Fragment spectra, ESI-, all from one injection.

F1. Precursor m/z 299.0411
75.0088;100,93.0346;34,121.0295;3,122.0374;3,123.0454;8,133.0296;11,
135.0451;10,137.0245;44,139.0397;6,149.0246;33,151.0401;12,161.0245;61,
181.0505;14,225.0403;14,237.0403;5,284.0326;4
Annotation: Likely formula C12H12O9 ([M-H]-, ion C12H11O9-). Estimated probability 0.93. CE 27.5.
Peak formulas, by exact mass: m/z 237.0403 C11H9O6- loss of CH2O3 | m/z 225.0403 C10H9O6- loss of C2H2O3 | m/z 181.0505 C9H9O4- | m/z 161.0245 C9H5O3- | m/z 151.0401 C8H7O3- | m/z 149.0246 C8H5O3- | m/z 139.0397 C7H7O3- | m/z 137.0245 C7H5O3- | m/z 135.0451 C8H7O2- | m/z 133.0296 C8H5O2- | m/z 123.0454 C7H7O2- | m/z 93.0346 C6H5O- | m/z 75.0088 C2H3O3-

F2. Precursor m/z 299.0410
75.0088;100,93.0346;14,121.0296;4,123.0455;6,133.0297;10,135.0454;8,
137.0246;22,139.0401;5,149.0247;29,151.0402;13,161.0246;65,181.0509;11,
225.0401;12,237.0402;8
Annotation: Likely formula C12H12O9 ([M-H]-, ion C12H11O9-). Estimated probability 0.93. CE 27.5.
Peak formulas, by exact mass: m/z 237.0402 C11H9O6- loss of CH2O3 | m/z 181.0509 C9H9O4- | m/z 161.0246 C9H5O3- | m/z 151.0402 C8H7O3- | m/z 149.0247 C8H5O3- | m/z 139.0401 C7H7O3- | m/z 137.0246 C7H5O3- | m/z 135.0454 C8H7O2- | m/z 133.0297 C8H5O2- | m/z 123.0455 C7H7O2- | m/z 93.0346 C6H5O- | m/z 75.0088 C2H3O3-

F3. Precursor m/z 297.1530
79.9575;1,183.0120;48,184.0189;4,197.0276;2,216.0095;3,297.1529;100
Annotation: Likely formula C16H26O3S ([M-H]-, ion C16H25O3S-). Likely class: Benzene and substituted derivatives. Estimated probability 1.00. CE 27.5.
Ranked candidates for C16H26O3S [M-H]-: 4-decan-3-ylbenzenesulfonic acid, CCCCCCCC(CC)c1ccc(S(=O)(=O)O)cc1, p=0.19 | 4-decan-2-ylbenzenesulfonic acid, CCCCCCCCC(C)c1ccc(S(=O)(=O)O)cc1, p=0.07 | 4-decylbenzenesulfonic acid, CCCCCCCCCCc1ccc(S(=O)(=O)O)cc1, p=0.05 | 4-decan-5-ylbenzenesulfonic acid, CCCCCC(CCCC)c1ccc(S(=O)(=O)O)cc1, p=0.04 | C10-LAS, CCCCCCC(CCC)c1ccc(S(=O)(=O)O)cc1, p=0.04 | something else, p=0.61
Peak formulas, by exact mass: m/z 297.1529 C16H25O3S- (precursor) | m/z 197.0276 C9H9O3S- | m/z 183.0120 C8H7O3S-

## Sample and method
Species named by the depositors: Nephrolepis auriculata
Acquired on: Q Exactive
Title: Reference metabolome of Nephrolepis auriculata, several tissues, redundant spectra removed
